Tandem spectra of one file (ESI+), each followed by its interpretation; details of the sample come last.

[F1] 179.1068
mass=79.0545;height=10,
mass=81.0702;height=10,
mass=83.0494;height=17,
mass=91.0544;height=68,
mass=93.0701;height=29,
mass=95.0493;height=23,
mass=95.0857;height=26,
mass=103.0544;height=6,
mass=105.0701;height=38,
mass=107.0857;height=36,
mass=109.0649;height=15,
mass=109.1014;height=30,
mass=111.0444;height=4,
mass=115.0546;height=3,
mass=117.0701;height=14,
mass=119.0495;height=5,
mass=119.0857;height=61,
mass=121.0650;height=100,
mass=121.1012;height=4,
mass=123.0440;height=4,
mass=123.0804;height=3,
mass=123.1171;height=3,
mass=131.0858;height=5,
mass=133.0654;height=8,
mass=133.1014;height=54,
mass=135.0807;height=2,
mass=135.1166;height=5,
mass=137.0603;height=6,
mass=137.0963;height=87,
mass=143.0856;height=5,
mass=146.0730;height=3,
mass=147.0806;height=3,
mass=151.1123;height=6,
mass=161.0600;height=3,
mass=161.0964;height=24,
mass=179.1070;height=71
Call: Composition C11H15O2+; not identified further. (p = 1.00). Retention 7.0 min.
Peak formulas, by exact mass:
  m/z 79.0545 C6H7+
  m/z 81.0702 C6H9+
  m/z 83.0494 C5H7O+
  m/z 91.0544 C7H7+
  m/z 93.0701 C7H9+
  m/z 95.0493 C6H7O+
  m/z 95.0857 C7H11+
  m/z 103.0544 C8H7+
  m/z 105.0701 C8H9+
  m/z 107.0857 C8H11+
  m/z 109.0649 C7H9O+
  m/z 109.1014 C8H13+
  m/z 111.0444 C6H7O2+
  m/z 117.0701 C9H9+
  m/z 119.0495 C8H7O+
  m/z 119.0857 C9H11+
  m/z 121.0650 C8H9O+
  m/z 131.0858 C10H11+
  m/z 133.0654 C9H9O+
  m/z 133.1014 C10H13+
  m/z 135.1166 C10H15+
  m/z 137.0603 C8H9O2+
  m/z 137.0963 C9H13O+
  m/z 143.0856 C11H11+
  m/z 151.1123 C10H15O+
  m/z 161.0964 C11H13O+
  m/z 179.1070 C11H15O2+ (precursor)

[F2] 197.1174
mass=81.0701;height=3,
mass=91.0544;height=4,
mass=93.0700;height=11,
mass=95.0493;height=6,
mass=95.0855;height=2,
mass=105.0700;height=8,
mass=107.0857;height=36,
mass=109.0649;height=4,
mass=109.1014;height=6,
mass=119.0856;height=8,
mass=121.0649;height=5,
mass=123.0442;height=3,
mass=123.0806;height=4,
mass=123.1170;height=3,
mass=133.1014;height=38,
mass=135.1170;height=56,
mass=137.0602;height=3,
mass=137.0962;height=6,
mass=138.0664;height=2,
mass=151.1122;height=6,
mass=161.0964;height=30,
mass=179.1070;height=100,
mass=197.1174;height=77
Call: [M+H]+ of Loliolide (C11H16O3); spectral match. CC1(C)CC(O)CC2(C)OC(=O)C=C12. Retention 7.0 min.
Peak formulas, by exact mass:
  m/z 81.0701 C6H9+
  m/z 91.0544 C7H7+
  m/z 93.0700 C7H9+
  m/z 95.0493 C6H7O+
  m/z 95.0855 C7H11+
  m/z 105.0700 C8H9+
  m/z 107.0857 C8H11+
  m/z 109.0649 C7H9O+
  m/z 109.1014 C8H13+
  m/z 119.0856 C9H11+
  m/z 121.0649 C8H9O+
  m/z 123.0442 C7H7O2+
  m/z 123.0806 C8H11O+
  m/z 123.1170 C9H15+
  m/z 133.1014 C10H13+
  m/z 135.1170 C10H15+
  m/z 137.0602 C8H9O2+
  m/z 137.0962 C9H13O+
  m/z 151.1122 C10H15O+
  m/z 161.0964 C11H13O+
  m/z 179.1070 C11H15O2+
  m/z 197.1174 C11H17O3+ (precursor)

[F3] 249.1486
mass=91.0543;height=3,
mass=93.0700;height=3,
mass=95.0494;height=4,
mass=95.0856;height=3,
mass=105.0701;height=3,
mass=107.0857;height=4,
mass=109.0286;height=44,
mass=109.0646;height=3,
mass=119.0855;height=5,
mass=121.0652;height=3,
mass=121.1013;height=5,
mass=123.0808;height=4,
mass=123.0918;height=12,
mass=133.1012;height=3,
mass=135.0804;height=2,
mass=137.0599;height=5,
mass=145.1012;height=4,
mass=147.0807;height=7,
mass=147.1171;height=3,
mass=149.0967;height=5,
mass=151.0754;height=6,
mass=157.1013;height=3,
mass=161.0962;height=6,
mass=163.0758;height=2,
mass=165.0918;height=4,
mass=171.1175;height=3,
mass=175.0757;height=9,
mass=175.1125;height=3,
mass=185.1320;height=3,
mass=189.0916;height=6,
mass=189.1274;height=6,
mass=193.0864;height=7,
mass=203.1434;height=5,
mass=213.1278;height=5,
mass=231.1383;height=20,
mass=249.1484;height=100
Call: Composition C15H21O3+; not identified further. (p = 1.00). Retention 7.3 min.
Peak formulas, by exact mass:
  m/z 91.0543 C7H7+
  m/z 93.0700 C7H9+
  m/z 95.0494 C6H7O+
  m/z 95.0856 C7H11+
  m/z 105.0701 C8H9+
  m/z 107.0857 C8H11+
  m/z 109.0286 C6H5O2+
  m/z 109.0646 C7H9O+
  m/z 119.0855 C9H11+
  m/z 121.0652 C8H9O+
  m/z 121.1013 C9H13+
  m/z 123.0808 C8H11O+
  m/z 133.1012 C10H13+
  m/z 135.0804 C9H11O+
  m/z 137.0599 C8H9O2+
  m/z 145.1012 C11H13+
  m/z 147.0807 C10H11O+
  m/z 147.1171 C11H15+
  m/z 149.0967 C10H13O+
  m/z 151.0754 C9H11O2+
  m/z 157.1013 C12H13+
  m/z 161.0962 C11H13O+
  m/z 163.0758 C10H11O2+
  m/z 165.0918 C10H13O2+
  m/z 171.1175 C13H15+
  m/z 175.0757 C11H11O2+
  m/z 175.1125 C12H15O+
  m/z 185.1320 C14H17+
  m/z 189.0916 C12H13O2+
  m/z 189.1274 C13H17O+
  m/z 193.0864 C11H13O3+
  m/z 203.1434 C14H19O+
  m/z 213.1278 C15H17O+
  m/z 231.1383 C15H19O2+
  m/z 249.1484 C15H21O3+ (precursor)

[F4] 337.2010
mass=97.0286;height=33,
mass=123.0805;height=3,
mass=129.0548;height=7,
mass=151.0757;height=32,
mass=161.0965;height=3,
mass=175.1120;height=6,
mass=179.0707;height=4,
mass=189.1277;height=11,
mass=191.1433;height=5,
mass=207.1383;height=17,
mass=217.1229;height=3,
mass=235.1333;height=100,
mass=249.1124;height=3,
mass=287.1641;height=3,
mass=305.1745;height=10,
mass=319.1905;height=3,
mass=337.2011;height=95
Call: Ion C19H29O5+, likely [M+H]+ of C19H28O5; structure open. (p = 0.83). Retention 7.2 min.
Peak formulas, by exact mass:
  m/z 97.0286 C5H5O2+
  m/z 129.0548 C6H9O3+
  m/z 151.0757 C9H11O2+
  m/z 175.1120 C12H15O+
  m/z 189.1277 C13H17O+
  m/z 191.1433 C13H19O+
  m/z 207.1383 C13H19O2+
  m/z 235.1333 C14H19O3+
  m/z 305.1745 C18H25O4+
  m/z 337.2011 C19H29O5+ (precursor)

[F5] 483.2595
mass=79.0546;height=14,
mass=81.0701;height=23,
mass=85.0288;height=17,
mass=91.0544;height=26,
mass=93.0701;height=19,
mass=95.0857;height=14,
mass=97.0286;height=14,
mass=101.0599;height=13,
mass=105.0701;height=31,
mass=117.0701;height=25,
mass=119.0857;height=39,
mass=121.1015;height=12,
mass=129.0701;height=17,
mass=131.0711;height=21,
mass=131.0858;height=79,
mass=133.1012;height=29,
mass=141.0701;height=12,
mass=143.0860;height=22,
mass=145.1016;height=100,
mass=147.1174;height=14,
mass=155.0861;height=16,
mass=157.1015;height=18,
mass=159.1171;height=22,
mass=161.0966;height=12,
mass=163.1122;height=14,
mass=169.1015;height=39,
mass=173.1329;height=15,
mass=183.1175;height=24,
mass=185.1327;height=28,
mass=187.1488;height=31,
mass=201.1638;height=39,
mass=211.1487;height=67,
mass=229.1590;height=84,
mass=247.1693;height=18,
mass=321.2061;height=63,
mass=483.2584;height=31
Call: Composition C25H39O9+; not identified further. (p = 0.98). Retention 7.2 min.
Peak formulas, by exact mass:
  m/z 79.0546 C6H7+
  m/z 81.0701 C6H9+
  m/z 85.0288 C4H5O2+
  m/z 91.0544 C7H7+
  m/z 93.0701 C7H9+
  m/z 95.0857 C7H11+
  m/z 97.0286 C5H5O2+
  m/z 101.0599 C5H9O2+
  m/z 105.0701 C8H9+
  m/z 117.0701 C9H9+
  m/z 119.0857 C9H11+
  m/z 121.1015 C9H13+
  m/z 129.0701 C10H9+
  m/z 131.0711 C6H11O3+
  m/z 131.0858 C10H11+
  m/z 133.1012 C10H13+
  m/z 141.0701 C11H9+
  m/z 143.0860 C11H11+
  m/z 145.1016 C11H13+
  m/z 147.1174 C11H15+
  m/z 155.0861 C12H11+
  m/z 157.1015 C12H13+
  m/z 159.1171 C12H15+
  m/z 161.0966 C11H13O+
  m/z 163.1122 C11H15O+
  m/z 169.1015 C13H13+
  m/z 173.1329 C13H17+
  m/z 183.1175 C14H15+
  m/z 185.1327 C14H17+
  m/z 187.1488 C14H19+
  m/z 201.1638 C15H21+
  m/z 211.1487 C16H19+
  m/z 229.1590 C16H21O+
  m/z 247.1693 C16H23O2+
  m/z 321.2061 C19H29O4+
  m/z 483.2584 C25H39O9+ (precursor)

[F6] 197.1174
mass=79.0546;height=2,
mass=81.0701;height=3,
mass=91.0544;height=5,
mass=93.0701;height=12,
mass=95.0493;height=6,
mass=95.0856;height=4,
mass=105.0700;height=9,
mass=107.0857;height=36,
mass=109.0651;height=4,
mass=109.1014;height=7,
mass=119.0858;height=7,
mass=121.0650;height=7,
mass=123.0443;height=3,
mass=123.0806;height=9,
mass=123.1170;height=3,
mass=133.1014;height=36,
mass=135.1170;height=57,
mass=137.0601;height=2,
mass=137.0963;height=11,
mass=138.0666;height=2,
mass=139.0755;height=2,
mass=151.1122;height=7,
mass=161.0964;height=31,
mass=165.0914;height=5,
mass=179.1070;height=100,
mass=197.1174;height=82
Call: Level 2: Loliolide | C11H16O3 | [M+H]+ | CC1(C)CC(O)CC2(C)OC(=O)C=C12 Regioisomers cannot be ruled out by MS2. Retention 7.2 min.
Peak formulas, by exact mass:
  m/z 79.0546 C6H7+
  m/z 81.0701 C6H9+
  m/z 91.0544 C7H7+
  m/z 93.0701 C7H9+
  m/z 95.0493 C6H7O+
  m/z 95.0856 C7H11+
  m/z 105.0700 C8H9+
  m/z 107.0857 C8H11+
  m/z 109.0651 C7H9O+
  m/z 109.1014 C8H13+
  m/z 119.0858 C9H11+
  m/z 121.0650 C8H9O+
  m/z 123.0443 C7H7O2+
  m/z 123.0806 C8H11O+
  m/z 123.1170 C9H15+
  m/z 133.1014 C10H13+
  m/z 135.1170 C10H15+
  m/z 137.0601 C8H9O2+
  m/z 137.0963 C9H13O+
  m/z 151.1122 C10H15O+
  m/z 161.0964 C11H13O+
  m/z 179.1070 C11H15O2+
  m/z 197.1174 C11H17O3+ (precursor)

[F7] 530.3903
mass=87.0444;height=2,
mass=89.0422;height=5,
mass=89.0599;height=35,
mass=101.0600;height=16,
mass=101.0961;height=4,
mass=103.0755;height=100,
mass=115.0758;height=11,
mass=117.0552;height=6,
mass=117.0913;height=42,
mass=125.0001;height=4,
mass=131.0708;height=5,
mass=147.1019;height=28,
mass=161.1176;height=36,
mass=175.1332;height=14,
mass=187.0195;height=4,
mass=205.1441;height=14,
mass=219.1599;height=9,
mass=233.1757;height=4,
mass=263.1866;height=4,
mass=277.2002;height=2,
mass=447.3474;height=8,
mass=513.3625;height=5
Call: Ion C25H56NO10+, likely [M+NH4]+ of C25H52O10; structure open. (p = 0.97). Retention 7.2 min.
Peak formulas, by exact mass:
  m/z 89.0599 C4H9O2+
  m/z 101.0600 C5H9O2+
  m/z 103.0755 C5H11O2+
  m/z 115.0758 C6H11O2+
  m/z 117.0552 C5H9O3+
  m/z 117.0913 C6H13O2+
  m/z 131.0708 C6H11O3+
  m/z 147.1019 C7H15O3+
  m/z 161.1176 C8H17O3+
  m/z 175.1332 C9H19O3+
  m/z 205.1441 C10H21O4+
  m/z 219.1599 C11H23O4+
  m/z 233.1757 C12H25O4+
  m/z 263.1866 C13H27O5+
  m/z 513.3625 C25H53O10+

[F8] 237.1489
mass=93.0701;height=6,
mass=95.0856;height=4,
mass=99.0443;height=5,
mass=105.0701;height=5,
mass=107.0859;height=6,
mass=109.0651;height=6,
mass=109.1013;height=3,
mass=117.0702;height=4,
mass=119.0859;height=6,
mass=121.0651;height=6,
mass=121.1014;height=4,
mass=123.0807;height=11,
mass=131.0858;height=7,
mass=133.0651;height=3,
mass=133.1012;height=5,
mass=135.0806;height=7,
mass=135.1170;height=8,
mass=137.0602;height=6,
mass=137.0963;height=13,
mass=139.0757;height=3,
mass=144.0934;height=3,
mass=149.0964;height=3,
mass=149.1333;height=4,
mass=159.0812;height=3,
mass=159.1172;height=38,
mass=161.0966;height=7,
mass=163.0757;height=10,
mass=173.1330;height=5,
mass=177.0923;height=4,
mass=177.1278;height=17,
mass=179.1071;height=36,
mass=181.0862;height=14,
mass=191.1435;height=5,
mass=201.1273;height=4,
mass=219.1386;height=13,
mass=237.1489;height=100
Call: Ion C14H21O3+, likely [M+H]+ of C14H20O3; structure open. (p = 0.71). Retention 6.9 min.
Peak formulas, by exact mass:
  m/z 93.0701 C7H9+
  m/z 95.0856 C7H11+
  m/z 99.0443 C5H7O2+
  m/z 105.0701 C8H9+
  m/z 107.0859 C8H11+
  m/z 109.0651 C7H9O+
  m/z 109.1013 C8H13+
  m/z 117.0702 C9H9+
  m/z 119.0859 C9H11+
  m/z 121.0651 C8H9O+
  m/z 121.1014 C9H13+
  m/z 123.0807 C8H11O+
  m/z 131.0858 C10H11+
  m/z 133.0651 C9H9O+
  m/z 133.1012 C10H13+
  m/z 135.0806 C9H11O+
  m/z 135.1170 C10H15+
  m/z 137.0602 C8H9O2+
  m/z 137.0963 C9H13O+
  m/z 139.0757 C8H11O2+
  m/z 149.0964 C10H13O+
  m/z 149.1333 C11H17+
  m/z 159.0812 C11H11O+
  m/z 159.1172 C12H15+
  m/z 161.0966 C11H13O+
  m/z 163.0757 C10H11O2+
  m/z 173.1330 C13H17+
  m/z 177.0923 C11H13O2+
  m/z 177.1278 C12H17O+
  m/z 179.1071 C11H15O2+
  m/z 181.0862 C10H13O3+
  m/z 191.1435 C13H19O+
  m/z 201.1273 C14H17O+
  m/z 219.1386 C14H19O2+
  m/z 237.1489 C14H21O3+ (precursor)
Chance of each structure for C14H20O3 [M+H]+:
  CC(=O)C=C(C)C12OOC(C=C1C)CC2(C)C (0.37)
  CC(=O)C=C(C)C12OC1(C)C1OC1CC2(C)C (0.06)
  other (0.57)

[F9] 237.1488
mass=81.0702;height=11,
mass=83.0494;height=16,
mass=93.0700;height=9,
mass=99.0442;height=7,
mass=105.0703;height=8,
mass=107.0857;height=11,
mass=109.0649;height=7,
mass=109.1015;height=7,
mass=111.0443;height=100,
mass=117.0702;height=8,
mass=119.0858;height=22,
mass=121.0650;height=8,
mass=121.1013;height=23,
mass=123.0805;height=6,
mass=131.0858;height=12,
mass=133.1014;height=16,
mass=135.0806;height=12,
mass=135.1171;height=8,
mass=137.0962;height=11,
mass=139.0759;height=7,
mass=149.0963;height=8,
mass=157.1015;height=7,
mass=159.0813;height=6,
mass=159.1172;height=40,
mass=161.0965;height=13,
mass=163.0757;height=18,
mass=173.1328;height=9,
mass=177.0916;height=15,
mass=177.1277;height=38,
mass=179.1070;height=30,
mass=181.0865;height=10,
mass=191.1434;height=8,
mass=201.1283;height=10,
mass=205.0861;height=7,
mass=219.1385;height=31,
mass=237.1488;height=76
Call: Ion C14H21O3+, likely [M+H]+ of C14H20O3; structure open. (p = 0.89). Retention 7.0 min.
Peak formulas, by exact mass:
  m/z 81.0702 C6H9+
  m/z 83.0494 C5H7O+
  m/z 93.0700 C7H9+
  m/z 99.0442 C5H7O2+
  m/z 105.0703 C8H9+
  m/z 107.0857 C8H11+
  m/z 109.0649 C7H9O+
  m/z 109.1015 C8H13+
  m/z 111.0443 C6H7O2+
  m/z 117.0702 C9H9+
  m/z 119.0858 C9H11+
  m/z 121.0650 C8H9O+
  m/z 121.1013 C9H13+
  m/z 123.0805 C8H11O+
  m/z 131.0858 C10H11+
  m/z 133.1014 C10H13+
  m/z 135.0806 C9H11O+
  m/z 135.1171 C10H15+
  m/z 137.0962 C9H13O+
  m/z 139.0759 C8H11O2+
  m/z 149.0963 C10H13O+
  m/z 157.1015 C12H13+
  m/z 159.0813 C11H11O+
  m/z 159.1172 C12H15+
  m/z 161.0965 C11H13O+
  m/z 163.0757 C10H11O2+
  m/z 173.1328 C13H17+
  m/z 177.0916 C11H13O2+
  m/z 177.1277 C12H17O+
  m/z 179.1070 C11H15O2+
  m/z 181.0865 C10H13O3+
  m/z 191.1434 C13H19O+
  m/z 201.1283 C14H17O+
  m/z 219.1385 C14H19O2+
  m/z 237.1488 C14H21O3+ (precursor)

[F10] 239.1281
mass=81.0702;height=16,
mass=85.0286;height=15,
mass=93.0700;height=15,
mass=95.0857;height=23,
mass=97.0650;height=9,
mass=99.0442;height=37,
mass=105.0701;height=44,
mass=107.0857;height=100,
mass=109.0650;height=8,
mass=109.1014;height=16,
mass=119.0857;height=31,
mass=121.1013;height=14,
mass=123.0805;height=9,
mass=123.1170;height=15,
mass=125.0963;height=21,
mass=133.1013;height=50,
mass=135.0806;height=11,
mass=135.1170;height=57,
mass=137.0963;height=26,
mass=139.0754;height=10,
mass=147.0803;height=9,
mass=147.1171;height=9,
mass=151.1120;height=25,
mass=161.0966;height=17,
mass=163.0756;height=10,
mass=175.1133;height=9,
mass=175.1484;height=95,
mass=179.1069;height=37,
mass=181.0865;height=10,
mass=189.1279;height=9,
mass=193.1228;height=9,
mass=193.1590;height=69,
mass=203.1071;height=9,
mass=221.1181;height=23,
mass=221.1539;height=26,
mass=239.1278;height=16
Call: Composition C13H19O4+; not identified further. (p = 0.99). Retention 6.9 min.
Peak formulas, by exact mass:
  m/z 81.0702 C6H9+
  m/z 85.0286 C4H5O2+
  m/z 93.0700 C7H9+
  m/z 95.0857 C7H11+
  m/z 97.0650 C6H9O+
  m/z 99.0442 C5H7O2+
  m/z 105.0701 C8H9+
  m/z 107.0857 C8H11+
  m/z 109.0650 C7H9O+
  m/z 109.1014 C8H13+
  m/z 119.0857 C9H11+
  m/z 121.1013 C9H13+
  m/z 123.0805 C8H11O+
  m/z 123.1170 C9H15+
  m/z 125.0963 C8H13O+
  m/z 133.1013 C10H13+
  m/z 135.0806 C9H11O+
  m/z 135.1170 C10H15+
  m/z 137.0963 C9H13O+
  m/z 139.0754 C8H11O2+
  m/z 147.0803 C10H11O+
  m/z 147.1171 C11H15+
  m/z 151.1120 C10H15O+
  m/z 161.0966 C11H13O+
  m/z 163.0756 C10H11O2+
  m/z 179.1069 C11H15O2+
  m/z 181.0865 C10H13O3+
  m/z 193.1228 C12H17O2+
  m/z 203.1071 C13H15O2+
  m/z 221.1181 C13H17O3+
  m/z 239.1278 C13H19O4+ (precursor)

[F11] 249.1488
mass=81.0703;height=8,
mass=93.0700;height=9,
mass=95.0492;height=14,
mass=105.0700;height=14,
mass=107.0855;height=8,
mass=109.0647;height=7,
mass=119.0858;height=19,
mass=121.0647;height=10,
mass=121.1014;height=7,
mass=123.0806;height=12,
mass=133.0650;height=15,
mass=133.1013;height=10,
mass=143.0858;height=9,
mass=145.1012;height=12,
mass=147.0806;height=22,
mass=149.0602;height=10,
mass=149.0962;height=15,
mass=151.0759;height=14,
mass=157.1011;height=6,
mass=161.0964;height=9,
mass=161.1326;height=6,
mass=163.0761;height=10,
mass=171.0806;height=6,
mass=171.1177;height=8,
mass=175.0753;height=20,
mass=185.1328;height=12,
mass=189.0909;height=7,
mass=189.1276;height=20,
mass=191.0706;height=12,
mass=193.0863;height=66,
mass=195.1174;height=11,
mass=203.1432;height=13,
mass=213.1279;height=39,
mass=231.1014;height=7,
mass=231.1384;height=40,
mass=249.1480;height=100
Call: Composition C15H21O3+; not identified further. (p = 1.00). Retention 7.0 min.
Peak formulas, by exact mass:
  m/z 81.0703 C6H9+
  m/z 93.0700 C7H9+
  m/z 95.0492 C6H7O+
  m/z 105.0700 C8H9+
  m/z 107.0855 C8H11+
  m/z 109.0647 C7H9O+
  m/z 119.0858 C9H11+
  m/z 121.0647 C8H9O+
  m/z 121.1014 C9H13+
  m/z 123.0806 C8H11O+
  m/z 133.0650 C9H9O+
  m/z 133.1013 C10H13+
  m/z 143.0858 C11H11+
  m/z 145.1012 C11H13+
  m/z 147.0806 C10H11O+
  m/z 149.0602 C9H9O2+
  m/z 149.0962 C10H13O+
  m/z 151.0759 C9H11O2+
  m/z 157.1011 C12H13+
  m/z 161.0964 C11H13O+
  m/z 161.1326 C12H17+
  m/z 163.0761 C10H11O2+
  m/z 171.0806 C12H11O+
  m/z 171.1177 C13H15+
  m/z 175.0753 C11H11O2+
  m/z 185.1328 C14H17+
  m/z 189.0909 C12H13O2+
  m/z 189.1276 C13H17O+
  m/z 191.0706 C11H11O3+
  m/z 193.0863 C11H13O3+
  m/z 195.1174 C15H15+
  m/z 203.1432 C14H19O+
  m/z 213.1279 C15H17O+
  m/z 231.1384 C15H19O2+
  m/z 249.1480 C15H21O3+ (precursor)

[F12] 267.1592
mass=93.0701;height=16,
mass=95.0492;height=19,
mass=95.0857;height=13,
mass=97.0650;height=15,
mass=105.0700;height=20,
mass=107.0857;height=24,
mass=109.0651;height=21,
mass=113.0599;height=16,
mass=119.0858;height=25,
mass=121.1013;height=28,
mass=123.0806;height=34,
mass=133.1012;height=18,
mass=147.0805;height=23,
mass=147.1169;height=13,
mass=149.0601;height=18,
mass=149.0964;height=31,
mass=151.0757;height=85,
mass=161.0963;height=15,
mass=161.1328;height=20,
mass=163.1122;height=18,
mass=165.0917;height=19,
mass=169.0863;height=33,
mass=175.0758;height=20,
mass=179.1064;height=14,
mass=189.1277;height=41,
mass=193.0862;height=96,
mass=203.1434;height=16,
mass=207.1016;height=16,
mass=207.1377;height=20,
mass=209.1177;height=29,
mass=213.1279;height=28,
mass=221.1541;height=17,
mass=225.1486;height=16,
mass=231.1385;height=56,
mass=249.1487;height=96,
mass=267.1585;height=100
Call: Composition C15H23O4+; not identified further. (p = 1.00). Retention 7.1 min.
Peak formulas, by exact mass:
  m/z 93.0701 C7H9+
  m/z 95.0492 C6H7O+
  m/z 95.0857 C7H11+
  m/z 97.0650 C6H9O+
  m/z 105.0700 C8H9+
  m/z 107.0857 C8H11+
  m/z 109.0651 C7H9O+
  m/z 113.0599 C6H9O2+
  m/z 119.0858 C9H11+
  m/z 121.1013 C9H13+
  m/z 123.0806 C8H11O+
  m/z 133.1012 C10H13+
  m/z 147.0805 C10H11O+
  m/z 147.1169 C11H15+
  m/z 149.0601 C9H9O2+
  m/z 149.0964 C10H13O+
  m/z 151.0757 C9H11O2+
  m/z 161.0963 C11H13O+
  m/z 161.1328 C12H17+
  m/z 163.1122 C11H15O+
  m/z 165.0917 C10H13O2+
  m/z 169.0863 C9H13O3+
  m/z 179.1064 C11H15O2+
  m/z 189.1277 C13H17O+
  m/z 193.0862 C11H13O3+
  m/z 203.1434 C14H19O+
  m/z 207.1016 C12H15O3+
  m/z 207.1377 C13H19O2+
  m/z 209.1177 C12H17O3+
  m/z 213.1279 C15H17O+
  m/z 221.1541 C14H21O2+
  m/z 225.1486 C13H21O3+
  m/z 231.1385 C15H19O2+
  m/z 249.1487 C15H21O3+
  m/z 267.1585 C15H23O4+ (precursor)

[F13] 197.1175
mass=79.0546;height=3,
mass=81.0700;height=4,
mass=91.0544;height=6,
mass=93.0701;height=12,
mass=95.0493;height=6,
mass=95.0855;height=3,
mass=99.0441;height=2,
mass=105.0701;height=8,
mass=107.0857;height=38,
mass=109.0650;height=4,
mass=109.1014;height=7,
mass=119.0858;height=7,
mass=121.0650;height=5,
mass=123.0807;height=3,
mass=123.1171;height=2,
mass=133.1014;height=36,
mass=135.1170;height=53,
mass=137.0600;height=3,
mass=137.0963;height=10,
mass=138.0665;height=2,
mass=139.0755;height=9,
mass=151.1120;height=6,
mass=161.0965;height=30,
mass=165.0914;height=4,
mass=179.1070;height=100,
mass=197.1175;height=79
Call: [M+H]+ of Loliolide (C11H16O3); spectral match. CC1(C)CC(O)CC2(C)OC(=O)C=C12 Stereochemistry is not determined. Retention 6.8 min.
Peak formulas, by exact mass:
  m/z 79.0546 C6H7+
  m/z 81.0700 C6H9+
  m/z 91.0544 C7H7+
  m/z 93.0701 C7H9+
  m/z 95.0493 C6H7O+
  m/z 95.0855 C7H11+
  m/z 99.0441 C5H7O2+
  m/z 105.0701 C8H9+
  m/z 107.0857 C8H11+
  m/z 109.0650 C7H9O+
  m/z 109.1014 C8H13+
  m/z 119.0858 C9H11+
  m/z 121.0650 C8H9O+
  m/z 123.0807 C8H11O+
  m/z 123.1171 C9H15+
  m/z 133.1014 C10H13+
  m/z 135.1170 C10H15+
  m/z 137.0600 C8H9O2+
  m/z 137.0963 C9H13O+
  m/z 151.1120 C10H15O+
  m/z 161.0965 C11H13O+
  m/z 179.1070 C11H15O2+
  m/z 197.1175 C11H17O3+ (precursor)

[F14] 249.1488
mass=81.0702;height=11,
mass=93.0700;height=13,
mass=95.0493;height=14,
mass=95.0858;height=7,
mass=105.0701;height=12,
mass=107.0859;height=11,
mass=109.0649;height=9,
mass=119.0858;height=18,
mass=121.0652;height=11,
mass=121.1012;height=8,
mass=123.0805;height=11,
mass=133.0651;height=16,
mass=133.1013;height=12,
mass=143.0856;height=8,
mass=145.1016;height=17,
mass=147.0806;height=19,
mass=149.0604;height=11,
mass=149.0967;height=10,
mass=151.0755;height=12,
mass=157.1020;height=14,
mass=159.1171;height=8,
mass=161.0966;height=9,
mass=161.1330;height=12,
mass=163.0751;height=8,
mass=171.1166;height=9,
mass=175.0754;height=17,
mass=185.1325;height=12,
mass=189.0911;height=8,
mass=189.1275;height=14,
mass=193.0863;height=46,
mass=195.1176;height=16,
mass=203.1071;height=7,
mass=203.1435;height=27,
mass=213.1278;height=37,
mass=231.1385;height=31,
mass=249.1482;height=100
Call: Ion C15H21O3+, likely [M+H]+ of C15H20O3; structure open. (p = 0.88). Retention 6.9 min.
Peak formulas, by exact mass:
  m/z 81.0702 C6H9+
  m/z 93.0700 C7H9+
  m/z 95.0493 C6H7O+
  m/z 95.0858 C7H11+
  m/z 105.0701 C8H9+
  m/z 107.0859 C8H11+
  m/z 109.0649 C7H9O+
  m/z 119.0858 C9H11+
  m/z 121.0652 C8H9O+
  m/z 121.1012 C9H13+
  m/z 123.0805 C8H11O+
  m/z 133.0651 C9H9O+
  m/z 133.1013 C10H13+
  m/z 143.0856 C11H11+
  m/z 145.1016 C11H13+
  m/z 147.0806 C10H11O+
  m/z 149.0604 C9H9O2+
  m/z 149.0967 C10H13O+
  m/z 151.0755 C9H11O2+
  m/z 157.1020 C12H13+
  m/z 159.1171 C12H15+
  m/z 161.0966 C11H13O+
  m/z 161.1330 C12H17+
  m/z 163.0751 C10H11O2+
  m/z 171.1166 C13H15+
  m/z 175.0754 C11H11O2+
  m/z 185.1325 C14H17+
  m/z 189.0911 C12H13O2+
  m/z 189.1275 C13H17O+
  m/z 193.0863 C11H13O3+
  m/z 195.1176 C15H15+
  m/z 203.1071 C13H15O2+
  m/z 203.1435 C14H19O+
  m/z 213.1278 C15H17O+
  m/z 231.1385 C15H19O2+
  m/z 249.1482 C15H21O3+ (precursor)

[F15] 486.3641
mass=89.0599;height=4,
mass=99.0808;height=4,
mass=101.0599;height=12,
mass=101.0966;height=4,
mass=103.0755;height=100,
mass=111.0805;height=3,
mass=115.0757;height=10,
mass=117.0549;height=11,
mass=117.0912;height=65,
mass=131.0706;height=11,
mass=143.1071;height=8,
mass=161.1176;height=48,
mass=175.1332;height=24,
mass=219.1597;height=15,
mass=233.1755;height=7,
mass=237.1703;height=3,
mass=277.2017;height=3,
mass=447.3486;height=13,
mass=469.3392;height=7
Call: Ion C23H52NO9+, likely [M+NH4]+ of C23H48O9; structure open. (p = 0.99). Retention 7.1 min.
Peak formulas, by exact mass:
  m/z 89.0599 C4H9O2+
  m/z 101.0599 C5H9O2+
  m/z 103.0755 C5H11O2+
  m/z 115.0757 C6H11O2+
  m/z 117.0549 C5H9O3+
  m/z 117.0912 C6H13O2+
  m/z 131.0706 C6H11O3+
  m/z 143.1071 C8H15O2+
  m/z 161.1176 C8H17O3+
  m/z 175.1332 C9H19O3+
  m/z 219.1597 C11H23O4+
  m/z 233.1755 C12H25O4+
  m/z 469.3392 C23H49O9+

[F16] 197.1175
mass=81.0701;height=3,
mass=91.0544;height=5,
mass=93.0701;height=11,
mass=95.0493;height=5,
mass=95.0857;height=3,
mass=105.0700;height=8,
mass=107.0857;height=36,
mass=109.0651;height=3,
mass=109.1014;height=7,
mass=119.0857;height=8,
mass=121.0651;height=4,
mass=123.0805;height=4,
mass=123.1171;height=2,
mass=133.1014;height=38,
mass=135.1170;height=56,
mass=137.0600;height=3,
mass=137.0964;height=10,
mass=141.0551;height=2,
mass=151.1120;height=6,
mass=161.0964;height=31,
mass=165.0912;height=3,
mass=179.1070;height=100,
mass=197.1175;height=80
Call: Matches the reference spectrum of Loliolide. Formula C11H16O3, ion [M+H]+, structure C1(=O)C=C2C(C)(C)CC(O)CC2(C)O1. A positional isomer or stereoisomer could give the same spectrum. Retention 6.9 min.
Peak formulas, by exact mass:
  m/z 81.0701 C6H9+
  m/z 91.0544 C7H7+
  m/z 93.0701 C7H9+
  m/z 95.0493 C6H7O+
  m/z 95.0857 C7H11+
  m/z 105.0700 C8H9+
  m/z 107.0857 C8H11+
  m/z 109.0651 C7H9O+
  m/z 109.1014 C8H13+
  m/z 119.0857 C9H11+
  m/z 121.0651 C8H9O+
  m/z 123.0805 C8H11O+
  m/z 123.1171 C9H15+
  m/z 133.1014 C10H13+
  m/z 135.1170 C10H15+
  m/z 137.0600 C8H9O2+
  m/z 137.0964 C9H13O+
  m/z 151.1120 C10H15O+
  m/z 161.0964 C11H13O+
  m/z 179.1070 C11H15O2+
  m/z 197.1175 C11H17O3+ (precursor)

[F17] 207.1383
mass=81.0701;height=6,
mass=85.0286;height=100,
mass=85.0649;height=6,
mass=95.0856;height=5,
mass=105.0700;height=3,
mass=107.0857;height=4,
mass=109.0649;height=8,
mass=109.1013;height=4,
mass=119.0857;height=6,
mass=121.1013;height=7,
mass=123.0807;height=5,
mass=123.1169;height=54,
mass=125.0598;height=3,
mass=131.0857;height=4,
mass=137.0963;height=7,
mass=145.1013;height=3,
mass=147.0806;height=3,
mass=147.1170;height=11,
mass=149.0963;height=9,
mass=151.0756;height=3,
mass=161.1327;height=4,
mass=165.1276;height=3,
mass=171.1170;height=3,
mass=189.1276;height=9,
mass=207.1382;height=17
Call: Composition C13H19O2+; not identified further. (p = 1.00). Retention 7.2 min.
Peak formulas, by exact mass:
  m/z 81.0701 C6H9+
  m/z 85.0286 C4H5O2+
  m/z 85.0649 C5H9O+
  m/z 95.0856 C7H11+
  m/z 107.0857 C8H11+
  m/z 109.0649 C7H9O+
  m/z 119.0857 C9H11+
  m/z 121.1013 C9H13+
  m/z 123.0807 C8H11O+
  m/z 123.1169 C9H15+
  m/z 131.0857 C10H11+
  m/z 137.0963 C9H13O+
  m/z 147.1170 C11H15+
  m/z 149.0963 C10H13O+
  m/z 161.1327 C12H17+
  m/z 189.1276 C13H17O+
  m/z 207.1382 C13H19O2+ (precursor)

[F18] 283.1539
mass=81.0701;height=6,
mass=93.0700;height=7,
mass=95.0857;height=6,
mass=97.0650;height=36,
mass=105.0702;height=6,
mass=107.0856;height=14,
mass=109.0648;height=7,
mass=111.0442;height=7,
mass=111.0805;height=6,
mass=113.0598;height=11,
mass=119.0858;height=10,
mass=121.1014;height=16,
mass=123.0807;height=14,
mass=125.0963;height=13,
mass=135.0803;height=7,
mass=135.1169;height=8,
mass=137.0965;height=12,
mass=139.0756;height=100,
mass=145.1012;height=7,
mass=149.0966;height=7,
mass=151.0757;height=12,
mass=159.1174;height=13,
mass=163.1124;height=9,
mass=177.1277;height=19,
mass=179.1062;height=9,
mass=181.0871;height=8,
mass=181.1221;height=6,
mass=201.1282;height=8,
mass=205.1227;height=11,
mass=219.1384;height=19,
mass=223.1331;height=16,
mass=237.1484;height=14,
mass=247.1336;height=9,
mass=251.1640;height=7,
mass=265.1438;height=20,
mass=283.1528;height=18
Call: Composition C15H23O5+; not identified further. (p = 1.00). Retention 6.9 min.
Peak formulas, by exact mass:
  m/z 81.0701 C6H9+
  m/z 93.0700 C7H9+
  m/z 95.0857 C7H11+
  m/z 97.0650 C6H9O+
  m/z 105.0702 C8H9+
  m/z 107.0856 C8H11+
  m/z 109.0648 C7H9O+
  m/z 111.0442 C6H7O2+
  m/z 111.0805 C7H11O+
  m/z 113.0598 C6H9O2+
  m/z 119.0858 C9H11+
  m/z 121.1014 C9H13+
  m/z 123.0807 C8H11O+
  m/z 125.0963 C8H13O+
  m/z 135.0803 C9H11O+
  m/z 135.1169 C10H15+
  m/z 137.0965 C9H13O+
  m/z 139.0756 C8H11O2+
  m/z 145.1012 C11H13+
  m/z 149.0966 C10H13O+
  m/z 151.0757 C9H11O2+
  m/z 159.1174 C12H15+
  m/z 163.1124 C11H15O+
  m/z 177.1277 C12H17O+
  m/z 179.1062 C11H15O2+
  m/z 181.0871 C10H13O3+
  m/z 181.1221 C11H17O2+
  m/z 201.1282 C14H17O+
  m/z 205.1227 C13H17O2+
  m/z 219.1384 C14H19O2+
  m/z 223.1331 C13H19O3+
  m/z 237.1484 C14H21O3+
  m/z 247.1336 C15H19O3+
  m/z 265.1438 C15H21O4+
  m/z 283.1528 C15H23O5+ (precursor)

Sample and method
Sample origin: Pseudo-nitzschia delicatissima
Mass spectrometer: Q-Exactive
Preparation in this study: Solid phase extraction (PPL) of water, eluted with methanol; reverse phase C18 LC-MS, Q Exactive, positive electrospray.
Extract: unfiltered
Material: culture dissolved organic matter
Dataset: Pseudonitzschia Metabolomes
